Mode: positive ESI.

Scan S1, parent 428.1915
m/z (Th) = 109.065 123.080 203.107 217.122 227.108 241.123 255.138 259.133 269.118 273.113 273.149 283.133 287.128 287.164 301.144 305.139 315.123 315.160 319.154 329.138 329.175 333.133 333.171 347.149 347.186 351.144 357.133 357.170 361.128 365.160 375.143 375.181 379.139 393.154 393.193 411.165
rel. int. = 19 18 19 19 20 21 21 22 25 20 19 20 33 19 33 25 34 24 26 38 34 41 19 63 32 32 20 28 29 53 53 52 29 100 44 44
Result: Likely formula C20H26O9 ([M+NH4]+, ion C20H30NO9+). Estimated probability 0.97. Elutes at 357 s.
Peak assignments: m/z 109.065 C7H9O+ | m/z 123.080 C8H11O+ | m/z 203.107 C13H15O2+ | m/z 217.122 C14H17O2+ | m/z 227.108 C15H15O2+ | m/z 255.138 C17H19O2+ (C3H11NO7 lost) | m/z 259.133 C16H19O3+ (C4H11NO6 lost) | m/z 269.118 C17H17O3+ (C3H13NO6 lost) | m/z 273.149 C17H21O3+ (C3H9NO6 lost) | m/z 283.133 C18H19O3+ (C2H11NO6 lost) | m/z 287.128 C17H19O4+ (C3H11NO5 lost) | m/z 287.164 C18H23O3+ (C2H7NO6 lost) | m/z 301.144 C18H21O4+ (C2H9NO5 lost) | m/z 305.139 C17H21O5+ (C3H9NO4 lost) | m/z 315.123 C18H19O5+ (C2H11NO4 lost) | m/z 315.160 C19H23O4+ (CH7NO5 lost) | m/z 319.154 C18H23O5+ (C2H7NO4 lost) | m/z 329.138 C19H21O5+ (CH9NO4 lost) | m/z 333.133 C18H21O6+ (C2H9NO3 lost) | m/z 333.171 C19H25O5+ (CH5NO4 lost) | m/z 347.149 C19H23O6+ (CH7NO3 lost) | m/z 351.144 C18H23O7+ (C2H7NO2 lost) | m/z 357.133 C20H21O6+ (H9NO3 lost) | m/z 361.128 C19H21O7+ (CH9NO2 lost) | m/z 365.160 C19H25O7+ (CH5NO2 lost) | m/z 375.143 C20H23O7+ (2 H2O + NH3 lost) | m/z 379.139 C19H23O8+ (CH7NO lost) | m/z 393.154 C20H25O8+ (H2O + NH3 lost) | m/z 411.165 C20H27O9+ (NH3 lost)

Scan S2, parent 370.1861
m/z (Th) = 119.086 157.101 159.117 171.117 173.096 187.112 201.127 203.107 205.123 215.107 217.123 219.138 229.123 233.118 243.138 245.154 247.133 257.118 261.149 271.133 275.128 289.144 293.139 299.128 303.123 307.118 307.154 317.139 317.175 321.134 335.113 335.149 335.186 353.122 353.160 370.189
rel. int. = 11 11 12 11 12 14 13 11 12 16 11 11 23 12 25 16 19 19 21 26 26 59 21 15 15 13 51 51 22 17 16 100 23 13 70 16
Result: Likely formula C18H24O7 ([M+NH4]+, ion C18H28NO7+). Estimated probability 0.99. Elutes at 357 s.
Peak assignments: m/z 119.086 C9H11+ | m/z 157.101 C12H13+ | m/z 159.117 C12H15+ | m/z 171.117 C13H15+ (C5H13NO7 lost) | m/z 173.096 C12H13O+ (C6H15NO6 lost) | m/z 187.112 C13H15O+ (C5H13NO6 lost) | m/z 201.127 C14H17O+ (C4H11NO6 lost) | m/z 203.107 C13H15O2+ (C5H13NO5 lost) | m/z 205.123 C13H17O2+ (C5H11NO5 lost) | m/z 217.123 C14H17O2+ (C4H11NO5 lost) | m/z 219.138 C14H19O2+ (C4H9NO5 lost) | m/z 229.123 C15H17O2+ (C3H11NO5 lost) | m/z 233.118 C14H17O3+ (C4H11NO4 lost) | m/z 243.138 C16H19O2+ (C2H9NO5 lost) | m/z 245.154 C16H21O2+ (C2H7NO5 lost) | m/z 247.133 C15H19O3+ (C3H9NO4 lost) | m/z 257.118 C16H17O3+ (C2H11NO4 lost) | m/z 261.149 C16H21O3+ (C2H7NO4 lost) | m/z 271.133 C17H19O3+ (CH9NO4 lost) | m/z 275.128 C16H19O4+ (C2H9NO3 lost) | m/z 289.144 C17H21O4+ (CH7NO3 lost) | m/z 293.139 C16H21O5+ (C2H7NO2 lost) | m/z 299.128 C18H19O4+ (H9NO3 lost) | m/z 303.123 C17H19O5+ (CH9NO2 lost) | m/z 307.118 C16H19O6+ (C2H9NO lost) | m/z 307.154 C17H23O5+ (CH5NO2 lost) | m/z 317.139 C18H21O5+ (2 H2O + NH3 lost) | m/z 321.134 C17H21O6+ (CH7NO lost) | m/z 335.149 C18H23O6+ (H2O + NH3 lost) | m/z 353.160 C18H25O7+ (NH3 lost) | m/z 370.189 precursor

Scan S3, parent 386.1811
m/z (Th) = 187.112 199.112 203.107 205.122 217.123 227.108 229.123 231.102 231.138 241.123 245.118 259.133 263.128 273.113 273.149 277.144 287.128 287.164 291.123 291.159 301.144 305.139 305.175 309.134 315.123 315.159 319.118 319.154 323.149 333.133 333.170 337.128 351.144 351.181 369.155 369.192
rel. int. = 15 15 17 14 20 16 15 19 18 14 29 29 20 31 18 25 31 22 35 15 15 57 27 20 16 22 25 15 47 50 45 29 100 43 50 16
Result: Likely formula C18H24O8 ([M+NH4]+, ion C18H28NO8+). Estimated probability 0.97. Elutes at 357 s.
Peak assignments: m/z 187.112 C13H15O+ (C5H13NO7 lost) | m/z 199.112 C14H15O+ (C4H13NO7 lost) | m/z 203.107 C13H15O2+ (C5H13NO6 lost) | m/z 205.122 C13H17O2+ (C5H11NO6 lost) | m/z 217.123 C14H17O2+ (C4H11NO6 lost) | m/z 227.108 C15H15O2+ (C3H13NO6 lost) | m/z 229.123 C15H17O2+ (C3H11NO6 lost) | m/z 231.138 C15H19O2+ (C3H9NO6 lost) | m/z 241.123 C16H17O2+ (C2H11NO6 lost) | m/z 245.118 C15H17O3+ (C3H11NO5 lost) | m/z 259.133 C16H19O3+ (C2H9NO5 lost) | m/z 263.128 C15H19O4+ (C3H9NO4 lost) | m/z 273.113 C16H17O4+ (C2H11NO4 lost) | m/z 273.149 C17H21O3+ (CH7NO5 lost) | m/z 277.144 C16H21O4+ (C2H7NO4 lost) | m/z 287.128 C17H19O4+ (CH9NO4 lost) | m/z 291.123 C16H19O5+ (C2H9NO3 lost) | m/z 291.159 C17H23O4+ (CH5NO4 lost) | m/z 305.139 C17H21O5+ (CH7NO3 lost) | m/z 309.134 C16H21O6+ (C2H7NO2 lost) | m/z 315.123 C18H19O5+ (H9NO3 lost) | m/z 319.118 C17H19O6+ (CH9NO2 lost) | m/z 323.149 C17H23O6+ (CH5NO2 lost) | m/z 333.133 C18H21O6+ (2 H2O + NH3 lost) | m/z 337.128 C17H21O7+ (CH7NO lost) | m/z 351.144 C18H23O7+ (H2O + NH3 lost) | m/z 369.155 C18H25O8+ (NH3 lost)

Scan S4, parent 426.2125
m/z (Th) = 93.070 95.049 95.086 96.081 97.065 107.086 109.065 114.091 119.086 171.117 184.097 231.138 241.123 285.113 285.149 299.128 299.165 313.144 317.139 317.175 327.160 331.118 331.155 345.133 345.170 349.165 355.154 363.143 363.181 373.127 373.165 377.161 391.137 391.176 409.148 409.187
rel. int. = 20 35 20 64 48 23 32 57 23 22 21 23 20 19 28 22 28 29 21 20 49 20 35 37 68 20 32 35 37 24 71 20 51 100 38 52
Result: Composition C21H32NO8+; not identified further. Estimated probability 0.99. Elutes at 358 s.
Peak assignments: m/z 93.070 C7H9+ | m/z 95.049 C6H7O+ | m/z 95.086 C7H11+ | m/z 97.065 C6H9O+ | m/z 107.086 C8H11+ | m/z 109.065 C7H9O+ | m/z 119.086 C9H11+ | m/z 171.117 C13H15+ | m/z 184.097 C9H14NO3+ | m/z 231.138 C15H19O2+ (C6H13NO6 lost) | m/z 285.149 C18H21O3+ (C3H11NO5 lost) | m/z 299.128 C18H19O4+ (C3H13NO4 lost) | m/z 299.165 C19H23O3+ (C2H9NO5 lost) | m/z 313.144 C19H21O4+ (C2H11NO4 lost) | m/z 317.139 C18H21O5+ (C3H11NO3 lost) | m/z 317.175 C19H25O4+ (C2H7NO4 lost) | m/z 327.160 C20H23O4+ (CH9NO4 lost) | m/z 331.118 C18H19O6+ (C3H13NO2 lost) | m/z 331.155 C19H23O5+ (C2H9NO3 lost) | m/z 345.133 C19H21O6+ (C2H11NO2 lost) | m/z 345.170 C20H25O5+ (CH7NO3 lost) | m/z 349.165 C19H25O6+ (C2H7NO2 lost) | m/z 355.154 C21H23O5+ (H9NO3 lost) | m/z 363.143 C19H23O7+ (C2H9NO lost) | m/z 363.181 C20H27O6+ (CH5NO2 lost) | m/z 373.165 C21H25O6+ (2 H2O + NH3 lost) | m/z 391.176 C21H27O7+ (H2O + NH3 lost) | m/z 409.187 C21H29O8+ (NH3 lost)

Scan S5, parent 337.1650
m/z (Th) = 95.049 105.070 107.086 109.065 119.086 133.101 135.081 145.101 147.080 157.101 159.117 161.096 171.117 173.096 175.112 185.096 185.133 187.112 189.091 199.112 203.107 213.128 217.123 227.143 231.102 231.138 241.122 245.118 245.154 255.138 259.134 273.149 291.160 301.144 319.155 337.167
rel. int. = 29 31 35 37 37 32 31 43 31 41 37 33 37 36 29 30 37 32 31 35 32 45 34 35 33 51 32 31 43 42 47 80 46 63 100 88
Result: Composition C18H25O6+; not identified further. Estimated probability 1.00. Elutes at 358 s.
Peak assignments: m/z 95.049 C6H7O+ | m/z 105.070 C8H9+ | m/z 107.086 C8H11+ | m/z 109.065 C7H9O+ | m/z 119.086 C9H11+ | m/z 133.101 C10H13+ | m/z 135.081 C9H11O+ | m/z 145.101 C11H13+ (C7H12O6 lost) | m/z 147.080 C10H11O+ (C8H14O5 lost) | m/z 157.101 C12H13+ (C6H12O6 lost) | m/z 159.117 C12H15+ (C6H10O6 lost) | m/z 161.096 C11H13O+ (C7H12O5 lost) | m/z 171.117 C13H15+ (C5H10O6 lost) | m/z 173.096 C12H13O+ (C6H12O5 lost) | m/z 175.112 C12H15O+ (C6H10O5 lost) | m/z 185.096 C13H13O+ (C5H12O5 lost) | m/z 185.133 C14H17+ (C4H8O6 lost) | m/z 187.112 C13H15O+ (C5H10O5 lost) | m/z 189.091 C12H13O2+ (C6H12O4 lost) | m/z 199.112 C14H15O+ (C4H10O5 lost) | m/z 203.107 C13H15O2+ (C5H10O4 lost) | m/z 213.128 C15H17O+ (C3H8O5 lost) | m/z 217.123 C14H17O2+ (C4H8O4 lost) | m/z 227.143 C16H19O+ (C2H6O5 lost) | m/z 231.102 C14H15O3+ (C4H10O3 lost) | m/z 231.138 C15H19O2+ (C3H6O4 lost) | m/z 241.122 C16H17O2+ (C2H8O4 lost) | m/z 245.118 C15H17O3+ (C3H8O3 lost) | m/z 245.154 C16H21O2+ (C2H4O4 lost) | m/z 255.138 C17H19O2+ (CH6O4 lost) | m/z 259.134 C16H19O3+ (C2H6O3 lost) | m/z 273.149 C17H21O3+ (CH2O2 + H2O lost) | m/z 291.160 C17H23O4+ (CH2O2 lost) | m/z 301.144 C18H21O4+ (2 H2O lost) | m/z 319.155 C18H23O5+ (H2O lost) | m/z 337.167 precursor

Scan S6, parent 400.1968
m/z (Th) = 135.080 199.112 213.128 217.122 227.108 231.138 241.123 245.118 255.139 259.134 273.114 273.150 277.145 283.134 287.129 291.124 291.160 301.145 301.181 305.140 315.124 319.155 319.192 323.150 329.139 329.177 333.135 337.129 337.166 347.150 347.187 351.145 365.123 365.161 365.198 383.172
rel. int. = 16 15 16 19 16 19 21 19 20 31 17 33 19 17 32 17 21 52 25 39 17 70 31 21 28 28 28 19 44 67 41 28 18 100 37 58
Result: Likely formula C19H26O8 ([M+NH4]+, ion C19H30NO8+). Estimated probability 0.98. Elutes at 359 s.
Peak assignments: m/z 135.080 C9H11O+ | m/z 199.112 C14H15O+ | m/z 213.128 C15H17O+ (C4H13NO7 lost) | m/z 217.122 C14H17O2+ (C5H13NO6 lost) | m/z 231.138 C15H19O2+ (C4H11NO6 lost) | m/z 241.123 C16H17O2+ (C3H13NO6 lost) | m/z 255.139 C17H19O2+ (C2H11NO6 lost) | m/z 259.134 C16H19O3+ (C3H11NO5 lost) | m/z 273.150 C17H21O3+ (C2H9NO5 lost) | m/z 277.145 C16H21O4+ (C3H9NO4 lost) | m/z 283.134 C18H19O3+ (CH11NO5 lost) | m/z 287.129 C17H19O4+ (C2H11NO4 lost) | m/z 291.160 C17H23O4+ (C2H7NO4 lost) | m/z 301.145 C18H21O4+ (CH9NO4 lost) | m/z 315.124 C18H19O5+ (CH11NO3 lost) | m/z 319.155 C18H23O5+ (CH7NO3 lost) | m/z 323.150 C17H23O6+ (C2H7NO2 lost) | m/z 329.139 C19H21O5+ (H9NO3 lost) | m/z 337.129 C17H21O7+ (C2H9NO lost) | m/z 347.150 C19H23O6+ (2 H2O + NH3 lost) | m/z 365.161 C19H25O7+ (H2O + NH3 lost) | m/z 383.172 C19H27O8+ (NH3 lost)

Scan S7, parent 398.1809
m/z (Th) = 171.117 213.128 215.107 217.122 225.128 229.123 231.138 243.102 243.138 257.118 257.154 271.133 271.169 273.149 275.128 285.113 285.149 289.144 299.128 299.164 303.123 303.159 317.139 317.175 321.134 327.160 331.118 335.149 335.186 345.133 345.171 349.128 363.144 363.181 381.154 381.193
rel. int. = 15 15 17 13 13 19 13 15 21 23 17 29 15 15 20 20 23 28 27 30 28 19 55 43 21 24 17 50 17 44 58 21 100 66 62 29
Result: Likely formula C19H24O8 ([M+NH4]+, ion C19H28NO8+). Estimated probability 0.98. Elutes at 359 s.
Peak assignments: m/z 171.117 C13H15+ | m/z 213.128 C15H17O+ (C4H11NO7 lost) | m/z 215.107 C14H15O2+ (C5H13NO6 lost) | m/z 217.122 C14H17O2+ (C5H11NO6 lost) | m/z 225.128 C16H17O+ (C3H11NO7 lost) | m/z 229.123 C15H17O2+ (C4H11NO6 lost) | m/z 231.138 C15H19O2+ (C4H9NO6 lost) | m/z 243.138 C16H19O2+ (C3H9NO6 lost) | m/z 257.118 C16H17O3+ (C3H11NO5 lost) | m/z 257.154 C17H21O2+ (C2H7NO6 lost) | m/z 271.133 C17H19O3+ (C2H9NO5 lost) | m/z 271.169 C18H23O2+ (CH5NO6 lost) | m/z 273.149 C17H21O3+ (C2H7NO5 lost) | m/z 275.128 C16H19O4+ (C3H9NO4 lost) | m/z 285.113 C17H17O4+ (C2H11NO4 lost) | m/z 285.149 C18H21O3+ (CH7NO5 lost) | m/z 289.144 C17H21O4+ (C2H7NO4 lost) | m/z 299.128 C18H19O4+ (CH9NO4 lost) | m/z 303.123 C17H19O5+ (C2H9NO3 lost) | m/z 303.159 C18H23O4+ (CH5NO4 lost) | m/z 317.139 C18H21O5+ (CH7NO3 lost) | m/z 321.134 C17H21O6+ (C2H7NO2 lost) | m/z 331.118 C18H19O6+ (CH9NO2 lost) | m/z 335.149 C18H23O6+ (CH5NO2 lost) | m/z 345.133 C19H21O6+ (2 H2O + NH3 lost) | m/z 349.128 C18H21O7+ (CH7NO lost) | m/z 363.144 C19H23O7+ (H2O + NH3 lost) | m/z 381.154 C19H25O8+ (NH3 lost)

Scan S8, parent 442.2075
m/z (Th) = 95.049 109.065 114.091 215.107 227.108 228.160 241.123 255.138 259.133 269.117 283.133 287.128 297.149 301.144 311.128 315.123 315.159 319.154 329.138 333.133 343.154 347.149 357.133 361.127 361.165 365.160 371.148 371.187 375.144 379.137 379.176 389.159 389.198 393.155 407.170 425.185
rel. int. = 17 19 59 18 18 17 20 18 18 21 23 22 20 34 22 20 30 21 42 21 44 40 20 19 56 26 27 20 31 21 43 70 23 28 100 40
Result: Composition C21H32NO9+; not identified further. Estimated probability 1.00. Elutes at 360 s.
Peak assignments: m/z 95.049 C6H7O+ | m/z 109.065 C7H9O+ | m/z 215.107 C14H15O2+ | m/z 227.108 C15H15O2+ | m/z 228.160 C12H22NO3+ | m/z 241.123 C16H17O2+ | m/z 259.133 C16H19O3+ (C5H13NO6 lost) | m/z 283.133 C18H19O3+ (C3H13NO6 lost) | m/z 297.149 C19H21O3+ (C2H11NO6 lost) | m/z 301.144 C18H21O4+ (C3H11NO5 lost) | m/z 311.128 C19H19O4+ (C2H13NO5 lost) | m/z 315.123 C18H19O5+ (C3H13NO4 lost) | m/z 315.159 C19H23O4+ (C2H9NO5 lost) | m/z 319.154 C18H23O5+ (C3H9NO4 lost) | m/z 329.138 C19H21O5+ (C2H11NO4 lost) | m/z 333.133 C18H21O6+ (C3H11NO3 lost) | m/z 343.154 C20H23O5+ (CH9NO4 lost) | m/z 347.149 C19H23O6+ (C2H9NO3 lost) | m/z 357.133 C20H21O6+ (CH11NO3 lost) | m/z 361.165 C20H25O6+ (CH7NO3 lost) | m/z 365.160 C19H25O7+ (C2H7NO2 lost) | m/z 371.148 C21H23O6+ (H9NO3 lost) | m/z 375.144 C20H23O7+ (CH9NO2 lost) | m/z 379.176 C20H27O7+ (CH5NO2 lost) | m/z 389.159 C21H25O7+ (2 H2O + NH3 lost) | m/z 393.155 C20H25O8+ (CH7NO lost) | m/z 407.170 C21H27O8+ (H2O + NH3 lost)

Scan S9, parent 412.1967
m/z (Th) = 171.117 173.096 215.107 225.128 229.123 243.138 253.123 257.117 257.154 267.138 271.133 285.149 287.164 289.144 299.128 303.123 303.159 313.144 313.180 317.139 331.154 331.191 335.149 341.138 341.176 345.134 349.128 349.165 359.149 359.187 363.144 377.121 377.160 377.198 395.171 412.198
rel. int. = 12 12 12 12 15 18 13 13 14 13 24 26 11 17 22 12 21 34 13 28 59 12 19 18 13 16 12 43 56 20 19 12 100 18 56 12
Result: Likely formula C20H26O8 ([M+NH4]+, ion C20H30NO8+). Estimated probability 0.99. Elutes at 360 s.
Peak assignments: m/z 171.117 C13H15+ | m/z 173.096 C12H13O+ | m/z 215.107 C14H15O2+ (C6H15NO6 lost) | m/z 225.128 C16H17O+ (C4H13NO7 lost) | m/z 229.123 C15H17O2+ (C5H13NO6 lost) | m/z 243.138 C16H19O2+ (C4H11NO6 lost) | m/z 253.123 C17H17O2+ (C3H13NO6 lost) | m/z 257.154 C17H21O2+ (C3H9NO6 lost) | m/z 267.138 C18H19O2+ (C2H11NO6 lost) | m/z 271.133 C17H19O3+ (C3H11NO5 lost) | m/z 285.149 C18H21O3+ (C2H9NO5 lost) | m/z 287.164 C18H23O3+ (C2H7NO5 lost) | m/z 289.144 C17H21O4+ (C3H9NO4 lost) | m/z 299.128 C18H19O4+ (C2H11NO4 lost) | m/z 303.123 C17H19O5+ (C3H11NO3 lost) | m/z 303.159 C18H23O4+ (C2H7NO4 lost) | m/z 313.144 C19H21O4+ (CH9NO4 lost) | m/z 317.139 C18H21O5+ (C2H9NO3 lost) | m/z 331.154 C19H23O5+ (CH7NO3 lost) | m/z 335.149 C18H23O6+ (C2H7NO2 lost) | m/z 341.138 C20H21O5+ (H9NO3 lost) | m/z 345.134 C19H21O6+ (CH9NO2 lost) | m/z 349.128 C18H21O7+ (C2H9NO lost) | m/z 349.165 C19H25O6+ (CH5NO2 lost) | m/z 359.149 C20H23O6+ (2 H2O + NH3 lost) | m/z 363.144 C19H23O7+ (CH7NO lost) | m/z 377.160 C20H25O7+ (H2O + NH3 lost) | m/z 395.171 C20H27O8+ (NH3 lost) | m/z 412.198 precursor

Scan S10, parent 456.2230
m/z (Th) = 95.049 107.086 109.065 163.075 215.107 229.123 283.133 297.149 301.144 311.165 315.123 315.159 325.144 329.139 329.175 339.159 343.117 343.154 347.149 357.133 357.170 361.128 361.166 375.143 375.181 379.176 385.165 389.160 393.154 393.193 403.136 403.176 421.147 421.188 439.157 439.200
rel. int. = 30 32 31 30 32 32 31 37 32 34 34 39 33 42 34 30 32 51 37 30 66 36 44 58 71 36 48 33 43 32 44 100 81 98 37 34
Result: Likely formula C22H30O9 ([M+NH4]+, ion C22H34NO9+). Estimated probability 0.96. Elutes at 361 s.
Peak assignments: m/z 95.049 C6H7O+ | m/z 107.086 C8H11+ | m/z 109.065 C7H9O+ | m/z 163.075 C10H11O2+ | m/z 215.107 C14H15O2+ | m/z 229.123 C15H17O2+ | m/z 297.149 C19H21O3+ (C3H13NO6 lost) | m/z 311.165 C20H23O3+ (C2H11NO6 lost) | m/z 315.159 C19H23O4+ (C3H11NO5 lost) | m/z 325.144 C20H21O4+ (C2H13NO5 lost) | m/z 329.139 C19H21O5+ (C3H13NO4 lost) | m/z 329.175 C20H25O4+ (C2H9NO5 lost) | m/z 339.159 C21H23O4+ (CH11NO5 lost) | m/z 343.117 C19H19O6+ (C3H15NO3 lost) | m/z 343.154 C20H23O5+ (C2H11NO4 lost) | m/z 347.149 C19H23O6+ (C3H11NO3 lost) | m/z 357.133 C20H21O6+ (C2H13NO3 lost) | m/z 357.170 C21H25O5+ (CH9NO4 lost) | m/z 361.128 C19H21O7+ (C3H13NO2 lost) | m/z 361.166 C20H25O6+ (C2H9NO3 lost) | m/z 375.181 C21H27O6+ (CH7NO3 lost) | m/z 379.176 C20H27O7+ (C2H7NO2 lost) | m/z 385.165 C22H25O6+ (H9NO3 lost) | m/z 389.160 C21H25O7+ (CH9NO2 lost) | m/z 393.154 C20H25O8+ (C2H9NO lost) | m/z 403.176 C22H27O7+ (2 H2O + NH3 lost)

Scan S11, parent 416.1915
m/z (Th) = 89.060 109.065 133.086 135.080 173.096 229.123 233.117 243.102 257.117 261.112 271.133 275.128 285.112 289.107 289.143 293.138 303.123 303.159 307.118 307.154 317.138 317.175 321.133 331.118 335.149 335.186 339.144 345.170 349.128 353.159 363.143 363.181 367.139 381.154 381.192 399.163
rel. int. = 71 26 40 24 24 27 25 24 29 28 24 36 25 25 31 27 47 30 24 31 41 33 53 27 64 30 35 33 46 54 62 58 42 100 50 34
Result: Likely formula C19H26O9 ([M+NH4]+, ion C19H30NO9+). Estimated probability 0.98. Elutes at 362 s.
Peak assignments: m/z 89.060 C4H9O2+ | m/z 109.065 C7H9O+ | m/z 133.086 C6H13O3+ | m/z 135.080 C9H11O+ | m/z 173.096 C12H13O+ | m/z 233.117 C14H17O3+ (C5H13NO6 lost) | m/z 257.117 C16H17O3+ (C3H13NO6 lost) | m/z 271.133 C17H19O3+ (C2H11NO6 lost) | m/z 275.128 C16H19O4+ (C3H11NO5 lost) | m/z 285.112 C17H17O4+ (C2H13NO5 lost) | m/z 289.107 C16H17O5+ (C3H13NO4 lost) | m/z 289.143 C17H21O4+ (C2H9NO5 lost) | m/z 293.138 C16H21O5+ (C3H9NO4 lost) | m/z 303.123 C17H19O5+ (C2H11NO4 lost) | m/z 303.159 C18H23O4+ (CH7NO5 lost) | m/z 307.118 C16H19O6+ (C3H11NO3 lost) | m/z 307.154 C17H23O5+ (C2H7NO4 lost) | m/z 317.138 C18H21O5+ (CH9NO4 lost) | m/z 321.133 C17H21O6+ (C2H9NO3 lost) | m/z 331.118 C18H19O6+ (CH11NO3 lost) | m/z 335.149 C18H23O6+ (CH7NO3 lost) | m/z 339.144 C17H23O7+ (C2H7NO2 lost) | m/z 349.128 C18H21O7+ (CH9NO2 lost) | m/z 353.159 C18H25O7+ (CH5NO2 lost) | m/z 367.139 C18H23O8+ (CH7NO lost) | m/z 381.154 C19H25O8+ (H2O + NH3 lost)

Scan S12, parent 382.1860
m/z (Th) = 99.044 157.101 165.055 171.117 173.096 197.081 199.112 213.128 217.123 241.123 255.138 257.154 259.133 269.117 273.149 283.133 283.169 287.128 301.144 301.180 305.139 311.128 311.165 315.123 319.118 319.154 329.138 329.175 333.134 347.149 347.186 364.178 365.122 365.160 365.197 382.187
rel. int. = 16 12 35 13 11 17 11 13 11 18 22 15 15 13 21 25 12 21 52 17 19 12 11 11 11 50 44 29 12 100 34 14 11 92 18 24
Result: Composition C19H28NO7+; not identified further. Estimated probability 1.00. Elutes at 363 s.
Peak assignments: m/z 99.044 C5H7O2+ | m/z 157.101 C12H13+ | m/z 165.055 C9H9O3+ | m/z 171.117 C13H15+ | m/z 173.096 C12H13O+ | m/z 197.081 C10H13O4+ (C9H15NO3 lost) | m/z 199.112 C14H15O+ (C5H13NO6 lost) | m/z 213.128 C15H17O+ (C4H11NO6 lost) | m/z 217.123 C14H17O2+ (C5H11NO5 lost) | m/z 241.123 C16H17O2+ (C3H11NO5 lost) | m/z 255.138 C17H19O2+ (C2H9NO5 lost) | m/z 257.154 C17H21O2+ (C2H7NO5 lost) | m/z 259.133 C16H19O3+ (C3H9NO4 lost) | m/z 269.117 C17H17O3+ (C2H11NO4 lost) | m/z 273.149 C17H21O3+ (C2H7NO4 lost) | m/z 283.133 C18H19O3+ (CH9NO4 lost) | m/z 287.128 C17H19O4+ (C2H9NO3 lost) | m/z 301.144 C18H21O4+ (CH7NO3 lost) | m/z 305.139 C17H21O5+ (C2H7NO2 lost) | m/z 311.128 C19H19O4+ (H9NO3 lost) | m/z 315.123 C18H19O5+ (CH9NO2 lost) | m/z 319.118 C17H19O6+ (C2H9NO lost) | m/z 319.154 C18H23O5+ (CH5NO2 lost) | m/z 329.138 C19H21O5+ (2 H2O + NH3 lost) | m/z 333.134 C18H21O6+ (CH7NO lost) | m/z 347.149 C19H23O6+ (H2O + NH3 lost) | m/z 365.160 C19H25O7+ (NH3 lost) | m/z 382.187 precursor

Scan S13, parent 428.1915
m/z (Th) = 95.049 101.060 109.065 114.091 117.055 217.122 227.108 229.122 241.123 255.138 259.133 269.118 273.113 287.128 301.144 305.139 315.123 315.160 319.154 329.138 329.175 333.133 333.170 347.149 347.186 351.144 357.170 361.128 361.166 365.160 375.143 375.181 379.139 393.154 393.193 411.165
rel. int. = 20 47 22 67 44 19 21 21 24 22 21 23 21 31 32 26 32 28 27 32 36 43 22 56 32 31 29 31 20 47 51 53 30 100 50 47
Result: Composition C20H30NO9+; not identified further. Estimated probability 1.00. Elutes at 363 s.
Peak assignments: m/z 95.049 C6H7O+ | m/z 101.060 C5H9O2+ | m/z 109.065 C7H9O+ | m/z 117.055 C5H9O3+ | m/z 217.122 C14H17O2+ | m/z 227.108 C15H15O2+ | m/z 229.122 C15H17O2+ (C5H13NO7 lost) | m/z 255.138 C17H19O2+ (C3H11NO7 lost) | m/z 259.133 C16H19O3+ (C4H11NO6 lost) | m/z 269.118 C17H17O3+ (C3H13NO6 lost) | m/z 287.128 C17H19O4+ (C3H11NO5 lost) | m/z 301.144 C18H21O4+ (C2H9NO5 lost) | m/z 305.139 C17H21O5+ (C3H9NO4 lost) | m/z 315.123 C18H19O5+ (C2H11NO4 lost) | m/z 315.160 C19H23O4+ (CH7NO5 lost) | m/z 319.154 C18H23O5+ (C2H7NO4 lost) | m/z 329.138 C19H21O5+ (CH9NO4 lost) | m/z 333.133 C18H21O6+ (C2H9NO3 lost) | m/z 333.170 C19H25O5+ (CH5NO4 lost) | m/z 347.149 C19H23O6+ (CH7NO3 lost) | m/z 351.144 C18H23O7+ (C2H7NO2 lost) | m/z 361.128 C19H21O7+ (CH9NO2 lost) | m/z 365.160 C19H25O7+ (CH5NO2 lost) | m/z 379.139 C19H23O8+ (CH7NO lost) | m/z 393.154 C20H25O8+ (H2O + NH3 lost) | m/z 411.165 C20H27O9+ (NH3 lost)

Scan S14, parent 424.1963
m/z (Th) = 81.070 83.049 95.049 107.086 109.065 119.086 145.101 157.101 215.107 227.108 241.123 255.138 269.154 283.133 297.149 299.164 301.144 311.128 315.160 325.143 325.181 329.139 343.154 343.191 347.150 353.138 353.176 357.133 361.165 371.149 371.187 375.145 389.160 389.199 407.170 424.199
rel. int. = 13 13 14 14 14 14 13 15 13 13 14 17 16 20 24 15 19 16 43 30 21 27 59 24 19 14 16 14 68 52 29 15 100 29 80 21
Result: Likely formula C21H26O8 ([M+NH4]+, ion C21H30NO8+). Estimated probability 0.95. Elutes at 363 s.
Peak assignments: m/z 81.070 C6H9+ | m/z 83.049 C5H7O+ | m/z 95.049 C6H7O+ | m/z 107.086 C8H11+ | m/z 109.065 C7H9O+ | m/z 119.086 C9H11+ | m/z 145.101 C11H13+ | m/z 157.101 C12H13+ | m/z 215.107 C14H15O2+ | m/z 227.108 C15H15O2+ (C6H15NO6 lost) | m/z 241.123 C16H17O2+ (C5H13NO6 lost) | m/z 255.138 C17H19O2+ (C4H11NO6 lost) | m/z 269.154 C18H21O2+ (C3H9NO6 lost) | m/z 283.133 C18H19O3+ (C3H11NO5 lost) | m/z 297.149 C19H21O3+ (C2H9NO5 lost) | m/z 299.164 C19H23O3+ (C2H7NO5 lost) | m/z 301.144 C18H21O4+ (C3H9NO4 lost) | m/z 311.128 C19H19O4+ (C2H11NO4 lost) | m/z 315.160 C19H23O4+ (C2H7NO4 lost) | m/z 325.143 C20H21O4+ (CH9NO4 lost) | m/z 329.139 C19H21O5+ (C2H9NO3 lost) | m/z 343.154 C20H23O5+ (CH7NO3 lost) | m/z 347.150 C19H23O6+ (C2H7NO2 lost) | m/z 353.138 C21H21O5+ (H9NO3 lost) | m/z 357.133 C20H21O6+ (CH9NO2 lost) | m/z 361.165 C20H25O6+ (CH5NO2 lost) | m/z 371.149 C21H23O6+ (2 H2O + NH3 lost) | m/z 375.145 C20H23O7+ (CH7NO lost) | m/z 389.160 C21H25O7+ (H2O + NH3 lost) | m/z 407.170 C21H27O8+ (NH3 lost) | m/z 424.199 precursor

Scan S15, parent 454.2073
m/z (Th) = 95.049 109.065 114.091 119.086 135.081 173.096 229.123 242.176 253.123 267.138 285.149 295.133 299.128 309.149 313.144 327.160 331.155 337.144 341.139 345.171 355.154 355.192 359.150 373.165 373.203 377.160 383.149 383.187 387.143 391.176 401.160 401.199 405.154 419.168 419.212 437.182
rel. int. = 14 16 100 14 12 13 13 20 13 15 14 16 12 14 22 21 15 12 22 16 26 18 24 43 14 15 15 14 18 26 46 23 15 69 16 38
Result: Composition C22H32NO9+; not identified further. Estimated probability 0.98. Elutes at 364 s.
Peak assignments: m/z 95.049 C6H7O+ | m/z 109.065 C7H9O+ | m/z 119.086 C9H11+ | m/z 135.081 C9H11O+ | m/z 173.096 C12H13O+ | m/z 229.123 C15H17O2+ | m/z 242.176 C13H24NO3+ | m/z 285.149 C18H21O3+ (C4H11NO6 lost) | m/z 295.133 C19H19O3+ (C3H13NO6 lost) | m/z 309.149 C20H21O3+ (C2H11NO6 lost) | m/z 313.144 C19H21O4+ (C3H11NO5 lost) | m/z 327.160 C20H23O4+ (C2H9NO5 lost) | m/z 331.155 C19H23O5+ (C3H9NO4 lost) | m/z 337.144 C21H21O4+ (CH11NO5 lost) | m/z 341.139 C20H21O5+ (C2H11NO4 lost) | m/z 345.171 C20H25O5+ (C2H7NO4 lost) | m/z 355.154 C21H23O5+ (CH9NO4 lost) | m/z 359.150 C20H23O6+ (C2H9NO3 lost) | m/z 373.165 C21H25O6+ (CH7NO3 lost) | m/z 377.160 C20H25O7+ (C2H7NO2 lost) | m/z 383.149 C22H23O6+ (H9NO3 lost) | m/z 387.143 C21H23O7+ (CH9NO2 lost) | m/z 391.176 C21H27O7+ (CH5NO2 lost) | m/z 401.160 C22H25O7+ (2 H2O + NH3 lost) | m/z 405.154 C21H25O8+ (CH7NO lost) | m/z 437.182 C22H29O9+ (NH3 lost)

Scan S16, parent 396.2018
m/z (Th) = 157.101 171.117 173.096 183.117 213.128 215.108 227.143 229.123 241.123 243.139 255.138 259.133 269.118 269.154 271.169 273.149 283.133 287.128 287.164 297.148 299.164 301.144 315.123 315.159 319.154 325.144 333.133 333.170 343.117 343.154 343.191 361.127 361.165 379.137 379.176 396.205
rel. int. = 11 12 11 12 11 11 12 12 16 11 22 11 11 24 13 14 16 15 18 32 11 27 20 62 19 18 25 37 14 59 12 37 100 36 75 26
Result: Composition C20H30NO7+; not identified further. Estimated probability 1.00. Elutes at 365 s.
Peak assignments: m/z 157.101 C12H13+ | m/z 171.117 C13H15+ | m/z 173.096 C12H13O+ | m/z 183.117 C14H15+ | m/z 213.128 C15H17O+ (C5H13NO6 lost) | m/z 215.108 C14H15O2+ (C6H15NO5 lost) | m/z 227.143 C16H19O+ (C4H11NO6 lost) | m/z 229.123 C15H17O2+ (C5H13NO5 lost) | m/z 243.139 C16H19O2+ (C4H11NO5 lost) | m/z 255.138 C17H19O2+ (C3H11NO5 lost) | m/z 259.133 C16H19O3+ (C4H11NO4 lost) | m/z 269.118 C17H17O3+ (C3H13NO4 lost) | m/z 269.154 C18H21O2+ (C2H9NO5 lost) | m/z 271.169 C18H23O2+ (C2H7NO5 lost) | m/z 273.149 C17H21O3+ (C3H9NO4 lost) | m/z 283.133 C18H19O3+ (C2H11NO4 lost) | m/z 287.128 C17H19O4+ (C3H11NO3 lost) | m/z 287.164 C18H23O3+ (C2H7NO4 lost) | m/z 297.148 C19H21O3+ (CH9NO4 lost) | m/z 299.164 C19H23O3+ (CH7NO4 lost) | m/z 301.144 C18H21O4+ (C2H9NO3 lost) | m/z 315.123 C18H19O5+ (C2H11NO2 lost) | m/z 315.159 C19H23O4+ (CH7NO3 lost) | m/z 319.154 C18H23O5+ (C2H7NO2 lost) | m/z 325.144 C20H21O4+ (H9NO3 lost) | m/z 333.133 C18H21O6+ (C2H9NO lost) | m/z 333.170 C19H25O5+ (CH5NO2 lost) | m/z 343.154 C20H23O5+ (2 H2O + NH3 lost) | m/z 361.165 C20H25O6+ (H2O + NH3 lost) | m/z 379.176 C20H27O7+ (NH3 lost) | m/z 396.205 precursor

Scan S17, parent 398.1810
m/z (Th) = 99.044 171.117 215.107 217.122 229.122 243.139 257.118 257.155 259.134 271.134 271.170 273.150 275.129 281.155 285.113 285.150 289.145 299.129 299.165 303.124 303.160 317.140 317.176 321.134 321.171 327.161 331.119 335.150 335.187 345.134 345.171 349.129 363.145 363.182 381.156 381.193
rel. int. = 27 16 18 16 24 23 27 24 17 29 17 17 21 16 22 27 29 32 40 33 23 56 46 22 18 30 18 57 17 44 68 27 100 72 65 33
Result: Likely formula C19H24O8 ([M+NH4]+, ion C19H28NO8+). Estimated probability 0.98. Elutes at 365 s.
Peak assignments: m/z 99.044 C5H7O2+ | m/z 171.117 C13H15+ | m/z 215.107 C14H15O2+ (C5H13NO6 lost) | m/z 217.122 C14H17O2+ (C5H11NO6 lost) | m/z 229.122 C15H17O2+ (C4H11NO6 lost) | m/z 243.139 C16H19O2+ (C3H9NO6 lost) | m/z 257.118 C16H17O3+ (C3H11NO5 lost) | m/z 257.155 C17H21O2+ (C2H7NO6 lost) | m/z 259.134 C16H19O3+ (C3H9NO5 lost) | m/z 271.134 C17H19O3+ (C2H9NO5 lost) | m/z 271.170 C18H23O2+ (CH5NO6 lost) | m/z 273.150 C17H21O3+ (C2H7NO5 lost) | m/z 275.129 C16H19O4+ (C3H9NO4 lost) | m/z 285.113 C17H17O4+ (C2H11NO4 lost) | m/z 285.150 C18H21O3+ (CH7NO5 lost) | m/z 289.145 C17H21O4+ (C2H7NO4 lost) | m/z 299.129 C18H19O4+ (CH9NO4 lost) | m/z 303.160 C18H23O4+ (CH5NO4 lost) | m/z 317.140 C18H21O5+ (CH7NO3 lost) | m/z 321.134 C17H21O6+ (C2H7NO2 lost) | m/z 331.119 C18H19O6+ (CH9NO2 lost) | m/z 335.150 C18H23O6+ (CH5NO2 lost) | m/z 345.134 C19H21O6+ (2 H2O + NH3 lost) | m/z 349.129 C18H21O7+ (CH7NO lost) | m/z 363.145 C19H23O7+ (H2O + NH3 lost) | m/z 381.156 C19H25O8+ (NH3 lost)

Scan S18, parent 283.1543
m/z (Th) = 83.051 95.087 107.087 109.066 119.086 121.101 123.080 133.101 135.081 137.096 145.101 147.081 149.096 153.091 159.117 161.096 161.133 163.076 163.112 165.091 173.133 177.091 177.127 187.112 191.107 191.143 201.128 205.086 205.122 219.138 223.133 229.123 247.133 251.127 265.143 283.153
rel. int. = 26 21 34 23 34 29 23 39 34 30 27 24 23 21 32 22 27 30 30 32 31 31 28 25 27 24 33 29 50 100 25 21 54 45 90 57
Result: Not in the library, but it fragments like Eremofortin B (C=C(C)C1CC2(C)C(=CC1=O)C1OC1C(O)C2C) offset by +34.0055 = +H2O2. Ion C15H23O5+, neutral C15H22O5. The link is tentative. Elutes at 366 s.
Peak assignments: m/z 119.086 C9H11+ (C6H12O5 lost) | m/z 121.101 C9H13+ (C6H10O5 lost) | m/z 123.080 C8H11O+ (C7H12O4 lost) | m/z 133.101 C10H13+ (C5H10O5 lost) | m/z 135.081 C9H11O+ (C6H12O4 lost) | m/z 137.096 C9H13O+ (C6H10O4 lost) | m/z 145.101 C11H13+ (C4H10O5 lost) | m/z 147.081 C10H11O+ (C5H12O4 lost) | m/z 149.096 C10H13O+ (C5H10O4 lost) | m/z 153.091 C9H13O2+ (C6H10O3 lost) | m/z 159.117 C12H15+ (C3H8O5 lost) | m/z 161.096 C11H13O+ (C4H10O4 lost) | m/z 161.133 C12H17+ (C3H6O5 lost) | m/z 163.076 C10H11O2+ (C5H12O3 lost) | m/z 163.112 C11H15O+ (C4H8O4 lost) | m/z 165.091 C10H13O2+ (C5H10O3 lost) | m/z 173.133 C13H17+ (C2H6O5 lost) | m/z 177.091 C11H13O2+ (C4H10O3 lost) | m/z 177.127 C12H17O+ (C3H6O4 lost) | m/z 191.107 C12H15O2+ (C3H8O3 lost) | m/z 191.143 C13H19O+ (C2H4O4 lost) | m/z 205.122 C13H17O2+ (C2H6O3 lost) | m/z 219.138 C14H19O2+ (CH2O2 + H2O lost) | m/z 223.133 C13H19O3+ (C2H4O2 lost) | m/z 247.133 C15H19O3+ (2 H2O lost) | m/z 265.143 C15H21O4+ (H2O lost) | m/z 283.153 precursor

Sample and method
Source given for the study: environmental samples
Acquired on: Q Exactive
Study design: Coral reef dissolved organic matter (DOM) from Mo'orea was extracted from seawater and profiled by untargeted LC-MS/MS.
Method: Q Exactive LC-MS/MS, PPL extract
Setting: coral reef, Mo'orea
Material: seawater DOM (PPL extract)
Data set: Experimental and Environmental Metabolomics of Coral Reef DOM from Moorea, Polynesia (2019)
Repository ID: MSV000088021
